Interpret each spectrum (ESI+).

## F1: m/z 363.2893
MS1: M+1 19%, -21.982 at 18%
55.0552 Th / 52.5 = C4H7+
57.0709 Th / 43.1 = C4H9+
67.0552 Th / 84.2 = C5H7+
69.0712 Th / 45.9 = C5H9+
79.0553 Th / 78.6 = C6H7+
81.0709 Th / 68.9 = C6H9+
93.0708 Th / 68.7 = C7H9+
95.0860 Th / 53.6 = C7H11+
107.0863 Th / 35.5 = C8H11+
363.2913 Th / 100.0 = C23H39O3+ precursor
Assignment: Ion formula C23H39O3+; adduct and structure open. Retention time: 1.1 min. Collision energy 40.

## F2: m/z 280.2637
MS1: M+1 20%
55.0553 Th / 13.8 = C4H7+
56.0504 Th / 10.2 = C3H6N+
67.0552 Th / 16.6 = C5H7+
69.0706 Th / 10.2 = C5H9+
79.0551 Th / 7.7 = C6H7+
81.0706 Th / 13.9 = C6H9+ (loss of C12H25NO)
82.0659 Th / 7.8 = C5H8N+ (loss of C13H26O)
95.0862 Th / 10.6 = C7H11+ (loss of C11H23NO)
262.2544 Th / 5.9 = C18H32N+ (loss of H2O)
280.2640 Th / 100.0 = C18H34NO+ precursor
Assignment: Ion formula C18H34NO+; adduct and structure open. Possibly formed in the source. Retention time: 1.0 min. Collision energy 40.

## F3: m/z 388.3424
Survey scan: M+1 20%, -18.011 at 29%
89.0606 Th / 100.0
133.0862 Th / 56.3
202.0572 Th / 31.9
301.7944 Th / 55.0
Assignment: Ion formula C22H46NO4+; adduct and structure open. Retention time: 1.3 min. Collision energy 40.

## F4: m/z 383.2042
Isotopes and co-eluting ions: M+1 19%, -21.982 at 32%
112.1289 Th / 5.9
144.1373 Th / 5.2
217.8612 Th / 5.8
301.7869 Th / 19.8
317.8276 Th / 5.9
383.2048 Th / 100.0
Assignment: Unassigned. Retention time: 1.3 min. Collision energy 40.

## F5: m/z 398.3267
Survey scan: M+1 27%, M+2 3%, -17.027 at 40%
55.0553 Th / 2.1
57.0344 Th / 2.7
60.0817 Th / 11.5 = C3H10N+
81.0708 Th / 2.2
85.0293 Th / 100.0 = C4H5O2+
144.1025 Th / 2.2
301.7819 Th / 2.2
339.2542 Th / 3.1
398.3274 Th / 58.9 = C23H44NO4+ precursor
Assignment: Level 3: CAR 16:1 | C23H43NO4 | [M+H]+. Retention time: 1.2 min. Collision energy 40.

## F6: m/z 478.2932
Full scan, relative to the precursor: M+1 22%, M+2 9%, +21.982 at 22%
55.0554 Th / 13.1 = C4H7+
67.0553 Th / 21.6 = C5H7+
69.0709 Th / 12.6 = C5H9+
81.0709 Th / 16.7 = C6H9+
83.0864 Th / 10.7 = C6H11+
95.0865 Th / 9.9 = C7H11+
155.9411 Th / 6.8
174.1104 Th / 6.9
301.7924 Th / 17.0
337.2746 Th / 100.0
Assignment: Level 3: LPE 18:2 | C23H44NO7P | [M+H]+. Retention time: 1.2 min. Collision energy 40.

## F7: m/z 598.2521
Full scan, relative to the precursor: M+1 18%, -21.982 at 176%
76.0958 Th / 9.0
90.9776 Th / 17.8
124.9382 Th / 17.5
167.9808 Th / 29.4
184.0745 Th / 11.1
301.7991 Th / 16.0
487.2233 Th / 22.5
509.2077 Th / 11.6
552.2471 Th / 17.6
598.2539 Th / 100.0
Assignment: Unassigned. Retention time: 1.3 min. Collision energy 40.

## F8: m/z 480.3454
60.0817 Th / 10.3 = C3H10N+
83.0864 Th / 8.3 = C6H11+
86.0974 Th / 28.7 = C5H12N+
103.0398 Th / 11.5 = C4H7O3+
104.1077 Th / 100.0 = C5H14NO+
113.0603 Th / 17.9 = C6H9O2+
125.0008 Th / 20.1 = C2H6O4P+
184.0741 Th / 15.0 = C5H15NO4P+
339.2522 Th / 36.3
480.3457 Th / 33.1 = C24H51NO6P+ precursor
Assignment: Ion C24H51NO6P+, likely [M+H]+ of C24H50NO6P; structure open. Retention time: 1.3 min. Collision energy 40.

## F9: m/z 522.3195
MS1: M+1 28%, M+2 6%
60.0817 Th / 5.9 = C3H10N+
71.0738 Th / 2.6
86.0973 Th / 27.2 = C5H12N+
125.0003 Th / 18.6 = C2H6O4P+
184.0738 Th / 100.0 = C5H15NO4P+
522.3216 Th / 3.5 = C25H49NO8P+ precursor
Assignment: Lipid PC 17:1 (C25H49NO8P, [M]+); chains and positions are not fixed. Retention time: 1.2 min. Collision energy 40.

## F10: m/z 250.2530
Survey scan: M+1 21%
55.0553 Th / 11.8 = C4H7+ (loss of C13H25N)
56.0505 Th / 15.0 = C3H6N+ (loss of C14H26)
67.0553 Th / 20.2 = C5H7+ (loss of C12H25N)
69.0708 Th / 7.3 = C5H9+ (loss of C12H23N)
81.0709 Th / 16.3 = C6H9+ (loss of C11H23N)
95.0863 Th / 18.5 = C7H11+ (loss of C10H21N)
141.1757 Th / 5.3
209.2167 Th / 6.1
237.2953 Th / 6.0
250.2532 Th / 100.0 = C17H32N+ precursor
Assignment: Ion formula C17H32N+; adduct and structure open. Retention time: 1.1 min. Collision energy 40.

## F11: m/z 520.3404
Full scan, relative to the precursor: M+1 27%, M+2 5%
60.0817 Th / 9.2 = C3H10N+
67.0553 Th / 3.7
71.0739 Th / 3.1
86.0973 Th / 33.0 = C5H12N+
104.1077 Th / 29.2 = C5H14NO+
125.0003 Th / 21.8 = C2H6O4P+
184.0737 Th / 100.0 = C5H15NO4P+
264.2686 Th / 5.8
502.5003 Th / 4.8
520.3400 Th / 12.6 = C26H51NO7P+ precursor
Assignment: Fragments are those of a lysophosphatidylcholine. Mass fits LPC 18:2, C26H50NO7P, as [M+H]+. Double-bond position and branching are not determined. Retention time: 1.3 min. Collision energy 40.

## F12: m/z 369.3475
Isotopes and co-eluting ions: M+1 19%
55.0554 Th / 8.0 = C4H7+
57.0711 Th / 8.4 = C4H9+
71.0866 Th / 5.6 = C5H11+
72.0456 Th / 5.3 = C3H6NO+
83.0500 Th / 51.2 = C5H7O+
100.0764 Th / 100.0 = C5H10NO+
128.8720 Th / 4.6
301.8001 Th / 8.0
310.2746 Th / 34.1
369.3490 Th / 90.5 = C22H45N2O2+ precursor
Assignment: Ion formula C22H45N2O2+; adduct and structure open. Retention time: 1.1 min. Collision energy 40.

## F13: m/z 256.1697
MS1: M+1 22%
85.9493 Th / 4.4
144.0808 Th / 14.6 = C10H10N+ (loss of C7H12O)
169.9043 Th / 4.5
172.1126 Th / 18.8 = C12H14N+ (loss of C5H8O)
184.1125 Th / 10.6 = C13H14N+ (loss of C4H8O)
186.1295 Th / 5.4 = C13H16N+ (loss of C4H6O)
212.7643 Th / 4.9
214.1595 Th / 81.4 = C15H20N+ (loss of C2H2O)
242.8120 Th / 4.6
256.1701 Th / 100.0 = C17H22NO+ precursor
Assignment: Ion formula C17H22NO+; adduct and structure open. Retention time: 1.2 min. Collision energy 40.

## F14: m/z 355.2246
55.0553 Th / 13.0 = C4H7+
57.0708 Th / 26.3 = C4H9+
59.0501 Th / 46.2 = C3H7O+
60.0536 Th / 11.9
87.0450 Th / 10.3 = C4H7O2+
101.0971 Th / 11.1 = C6H13O+
103.0761 Th / 100.0 = C5H11O2+
104.0795 Th / 39.2
199.0730 Th / 19.1
301.7907 Th / 11.1
Assignment: Ion C16H36O6P+, likely [M+H]+ of C16H35O6P; structure open. Retention time: 1.2 min. Collision energy 40.
Structure candidates for C16H35O6P [M+H]+, most likely first: CCCCOCCOP(=O)(OCCCC)OCCOCCCC (in silico) (17%); bis(2-hexoxyethyl) hydrogen phosphate, CCCCCCOCCOP(=O)(O)OCCOCCCCCC (4%); not listed (79%)

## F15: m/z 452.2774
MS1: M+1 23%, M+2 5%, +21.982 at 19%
55.0553 Th / 13.8 = C4H7+
69.0709 Th / 19.7 = C5H9+
81.0708 Th / 8.8 = C6H9+
83.0864 Th / 10.1 = C6H11+
86.0972 Th / 8.8
89.0604 Th / 10.4 = C4H9O2+
97.1021 Th / 9.5 = C7H13+
121.1019 Th / 9.0 = C9H13+
301.7862 Th / 12.8
311.2582 Th / 100.0
Assignment: LPE 16:1, C21H42NO7P, [M+H]+; lysophosphatidylethanolamine by its class-specific fragments. Double-bond position and branching are not determined. Retention time: 1.1 min. Collision energy 40.

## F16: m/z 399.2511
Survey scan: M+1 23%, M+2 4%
55.0552 Th / 30.7 = C4H7+
57.0709 Th / 100.0 = C4H9+ (*CCCC)
83.0863 Th / 19.2 = C6H11+
85.0293 Th / 73.3 = C4H5O2+
86.0327 Th / 18.8
98.9851 Th / 17.2 = H4O4P+
101.0970 Th / 26.8 = C6H13O+ (*CCOCCCC)
199.0733 Th / 87.7 = C6H16O5P+
299.1624 Th / 54.0
399.2513 Th / 10.7 = C18H40O7P+ precursor
Assignment: [M+H]+ of C18H39O7P: Tri(butoxyethyl)phosphate, CCCCOCCOP(=O)(OCCOCCCC)OCCOCCCC. Likely class: Organic phosphoric acids and derivatives. Retention time: 1.2 min. Collision energy 40.
Structure candidates for C18H39O7P [M+H]+, most likely first: Tri(butoxyethyl)phosphate, CCCCOCCOP(=O)(OCCOCCCC)OCCOCCCC (94%); not listed (6%)

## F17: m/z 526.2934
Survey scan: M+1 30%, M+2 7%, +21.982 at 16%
67.0552 Th / 28.9 = C5H7+
79.0551 Th / 22.5 = C6H7+
81.0708 Th / 14.9 = C6H9+
89.0607 Th / 11.6
91.0550 Th / 31.3 = C7H7+
93.0709 Th / 19.7 = C7H9+
95.0864 Th / 10.7 = C7H11+
105.0706 Th / 8.6 = C8H9+
133.0868 Th / 8.3
385.2739 Th / 100.0
Assignment: LPE 22:6, C27H44NO7P, [M+H]+; lysophosphatidylethanolamine by its class-specific fragments. Double-bond position and branching are not determined. Retention time: 1.1 min. Collision energy 40.

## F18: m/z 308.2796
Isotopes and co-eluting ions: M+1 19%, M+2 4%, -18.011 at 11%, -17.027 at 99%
57.0708 Th / 42.4 = C4H9+
71.0868 Th / 24.5 = C5H11+
73.0927 Th / 7.1
85.1022 Th / 24.7 = C6H13+
89.0606 Th / 100.0
105.0744 Th / 8.0
129.0736 Th / 13.4
133.0870 Th / 12.5
151.0970 Th / 97.6 = C6H15O4+ (loss of C10H23N)
291.2506 Th / 15.5
Assignment: Ion C16H38NO4+, likely [M+NH4]+ of C16H34O4; structure open. Likely class: Organooxygen compounds. Retention time: 1.3 min. Collision energy 40.
Structure candidates for C16H34O4 [M+NH4]+, most likely first: 2-[2-(2-decoxyethoxy)ethoxy]ethanol, CCCCCCCCCCOCCOCCOCCO (49%); 2-[2-[2-(8-methylnonoxy)ethoxy]ethoxy]ethanol, CC(C)CCCCCCCOCCOCCOCCO (14%); 2-[2-[2-(3-methylnonoxy)ethoxy]ethoxy]ethanol, CCCCCCC(C)CCOCCOCCOCCO (6%); 2-[2-[2-(7-methylnonoxy)ethoxy]ethoxy]ethanol, CCC(C)CCCCCCOCCOCCOCCO (4%); not listed (27%)

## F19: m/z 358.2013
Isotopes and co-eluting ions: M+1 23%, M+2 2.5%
57.0709 Th / 17.6 = C4H9+
91.0550 Th / 100.0 = C7H7+
149.0241 Th / 57.4 = C8H5O3+
301.7875 Th / 22.2
Assignment: Ion formula C21H28NO4+; adduct and structure open. Likely class: Benzene and substituted derivatives. Retention time: 1.1 min. Collision energy 40.

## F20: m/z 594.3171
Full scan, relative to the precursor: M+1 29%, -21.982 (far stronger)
79.0550 Th / 22.0 = C6H7+
86.0974 Th / 100.0 = C5H12N+
91.0548 Th / 23.0 = C7H7+
146.9827 Th / 90.1 = C2H5NaO4P+
301.7650 Th / 24.5
301.8000 Th / 35.0
411.2545 Th / 54.7
489.2425 Th / 22.1
535.2438 Th / 93.2
594.3198 Th / 54.3 = C29H50NNaO8P+ precursor
Assignment: Best ion formula, uncertain: C29H50NNaO8P+. Retention time: 1.3 min. Collision energy 40.

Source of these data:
Organism or sample type: Homo sapiens
Instrument: Thermo Q Exactive HF hybrid Orbitrap
Sample: time: 4 days; strain: A549; material: A549 cells; treatment: mock infection (DMEM only)
Dataset: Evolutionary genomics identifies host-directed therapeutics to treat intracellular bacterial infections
